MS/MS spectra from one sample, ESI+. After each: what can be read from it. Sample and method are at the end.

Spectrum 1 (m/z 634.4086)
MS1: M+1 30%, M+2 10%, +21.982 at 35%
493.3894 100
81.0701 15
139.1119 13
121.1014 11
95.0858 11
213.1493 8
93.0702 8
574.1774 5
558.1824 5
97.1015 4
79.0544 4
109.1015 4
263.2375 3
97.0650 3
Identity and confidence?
The ion is C32H61NO9P+. Class: Glycerophospholipids. Estimated probability 0.98. tR 1.6 min. Energy setting: 30.
Peak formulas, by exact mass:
  m/z 493.3894 C30H53O5+
  m/z 213.1493 C12H21O3+
  m/z 139.1119 C9H15O+
  m/z 121.1014 C9H13+
  m/z 109.1015 C8H13+
  m/z 97.1015 C7H13+
  m/z 95.0858 C7H11+
  m/z 93.0702 C7H9+
  m/z 81.0701 C6H9+
  m/z 79.0544 C6H7+

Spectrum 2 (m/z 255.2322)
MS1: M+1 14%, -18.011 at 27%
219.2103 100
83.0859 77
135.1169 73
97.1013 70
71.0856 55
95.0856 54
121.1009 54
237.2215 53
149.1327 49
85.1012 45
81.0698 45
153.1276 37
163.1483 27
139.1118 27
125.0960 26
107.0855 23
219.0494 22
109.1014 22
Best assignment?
The ion is C16H31O2+. Estimated probability 1.00. tR 2.1 min. Energy setting: 30.
Peak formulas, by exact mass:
  m/z 237.2215 C16H29O+ loss of H2O
  m/z 219.2103 C16H27+ loss of 2 H2O
  m/z 153.1276 C10H17O+
  m/z 139.1118 C9H15O+
  m/z 135.1169 C10H15+
  m/z 125.0960 C8H13O+
  m/z 121.1009 C9H13+
  m/z 109.1014 C8H13+
  m/z 107.0855 C8H11+
  m/z 97.1013 C7H13+
  m/z 95.0856 C7H11+
  m/z 85.1012 C6H13+
  m/z 83.0859 C6H11+
  m/z 81.0698 C6H9+
  m/z 71.0856 C5H11+

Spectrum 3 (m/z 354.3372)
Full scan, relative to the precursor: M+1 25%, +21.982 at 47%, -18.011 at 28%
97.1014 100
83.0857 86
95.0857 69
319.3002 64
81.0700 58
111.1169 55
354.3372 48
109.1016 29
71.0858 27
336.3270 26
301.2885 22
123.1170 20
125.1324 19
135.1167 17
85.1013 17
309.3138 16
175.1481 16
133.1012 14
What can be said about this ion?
The ion is C22H44NO2+. Estimated probability 0.96. tR 2.5 min. Energy setting: 30.
Peak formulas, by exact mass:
  m/z 354.3372 precursor
  m/z 336.3270 C22H42NO+ loss of H2O
  m/z 319.3002 C22H39O+ loss of H2O + NH3
  m/z 301.2885 C22H37+ loss of 2 H2O + NH3
  m/z 175.1481 C13H19+
  m/z 135.1167 C10H15+
  m/z 133.1012 C10H13+
  m/z 125.1324 C9H17+
  m/z 123.1170 C9H15+
  m/z 111.1169 C8H15+
  m/z 109.1016 C8H13+
  m/z 97.1014 C7H13+
  m/z 95.0857 C7H11+
  m/z 85.1013 C6H13+
  m/z 83.0857 C6H11+
  m/z 81.0700 C6H9+
  m/z 71.0858 C5H11+

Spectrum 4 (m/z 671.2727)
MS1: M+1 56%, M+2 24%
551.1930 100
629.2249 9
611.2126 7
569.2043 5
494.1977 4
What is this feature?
Unknown. tR 1.6 min. Energy setting: 30.

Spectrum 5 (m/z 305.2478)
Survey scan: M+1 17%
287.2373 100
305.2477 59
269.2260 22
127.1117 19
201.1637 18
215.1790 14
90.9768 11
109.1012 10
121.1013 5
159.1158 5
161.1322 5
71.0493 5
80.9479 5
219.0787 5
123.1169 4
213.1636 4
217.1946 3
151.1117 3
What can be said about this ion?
Ion C20H33O2+, likely [M+H]+ of C20H32O2; structure open. Estimated probability 0.83. tR 1.5 min. Energy setting: 30.
Peak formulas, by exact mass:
  m/z 305.2477 precursor
  m/z 287.2373 C20H31O+ loss of H2O
  m/z 269.2260 C20H29+ loss of 2 H2O
  m/z 215.1790 C16H23+ loss of C4H10O2
  m/z 201.1637 C15H21+
  m/z 161.1322 C12H17+
  m/z 127.1117 C8H15O+
  m/z 123.1169 C9H15+
  m/z 121.1013 C9H13+
  m/z 109.1012 C8H13+
  m/z 71.0493 C4H7O+

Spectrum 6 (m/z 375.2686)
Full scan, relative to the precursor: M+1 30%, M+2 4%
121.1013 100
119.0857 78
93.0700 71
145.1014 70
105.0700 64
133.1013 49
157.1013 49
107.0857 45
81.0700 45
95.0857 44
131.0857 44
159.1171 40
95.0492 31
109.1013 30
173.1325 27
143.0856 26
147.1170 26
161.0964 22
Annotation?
Ion formula probably C27H35O+. Estimated probability 0.74. tR 1.7 min. Energy setting: 30.
Peak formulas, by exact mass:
  m/z 173.1325 C13H17+
  m/z 161.0964 C11H13O+
  m/z 159.1171 C12H15+
  m/z 157.1013 C12H13+
  m/z 147.1170 C11H15+
  m/z 145.1014 C11H13+
  m/z 143.0856 C11H11+
  m/z 133.1013 C10H13+
  m/z 131.0857 C10H11+
  m/z 121.1013 C9H13+
  m/z 119.0857 C9H11+
  m/z 109.1013 C8H13+
  m/z 107.0857 C8H11+
  m/z 105.0700 C8H9+
  m/z 95.0857 C7H11+
  m/z 95.0492 C6H7O+
  m/z 93.0700 C7H9+
  m/z 81.0700 C6H9+

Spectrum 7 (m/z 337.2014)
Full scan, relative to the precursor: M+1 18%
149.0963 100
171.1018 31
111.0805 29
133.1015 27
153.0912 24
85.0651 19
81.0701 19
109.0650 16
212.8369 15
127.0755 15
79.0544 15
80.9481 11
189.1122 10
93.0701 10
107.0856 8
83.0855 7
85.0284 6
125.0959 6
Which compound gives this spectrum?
Ion C19H29O5+, likely [M+H]+ of C19H28O5; structure open. Estimated probability 0.90. tR 1.9 min. Energy setting: 30.
Peak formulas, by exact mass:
  m/z 189.1122 C9H17O4+
  m/z 171.1018 C9H15O3+
  m/z 153.0912 C9H13O2+
  m/z 149.0963 C10H13O+
  m/z 133.1015 C10H13+
  m/z 127.0755 C7H11O2+
  m/z 125.0959 C8H13O+
  m/z 111.0805 C7H11O+
  m/z 109.0650 C7H9O+
  m/z 107.0856 C8H11+
  m/z 93.0701 C7H9+
  m/z 85.0651 C5H9O+
  m/z 85.0284 C4H5O2+
  m/z 83.0855 C6H11+
  m/z 81.0701 C6H9+
  m/z 79.0544 C6H7+

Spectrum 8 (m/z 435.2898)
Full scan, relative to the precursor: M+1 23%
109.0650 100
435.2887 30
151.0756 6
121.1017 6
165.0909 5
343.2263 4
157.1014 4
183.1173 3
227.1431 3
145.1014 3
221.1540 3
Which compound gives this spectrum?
The ion is C29H39O3+. Estimated probability 0.98. tR 1.9 min. Energy setting: 30.
Peak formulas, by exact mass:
  m/z 435.2887 precursor
  m/z 165.0909 C10H13O2+
  m/z 151.0756 C9H11O2+
  m/z 121.1017 C9H13+
  m/z 109.0650 C7H9O+

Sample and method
Source: Arabidopsis thaliana
Instrument: Thermo Q Exactive HF hybrid Orbitrap
This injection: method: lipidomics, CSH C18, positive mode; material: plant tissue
Data set: Arabidopsis Nit1 knockout metabolomics
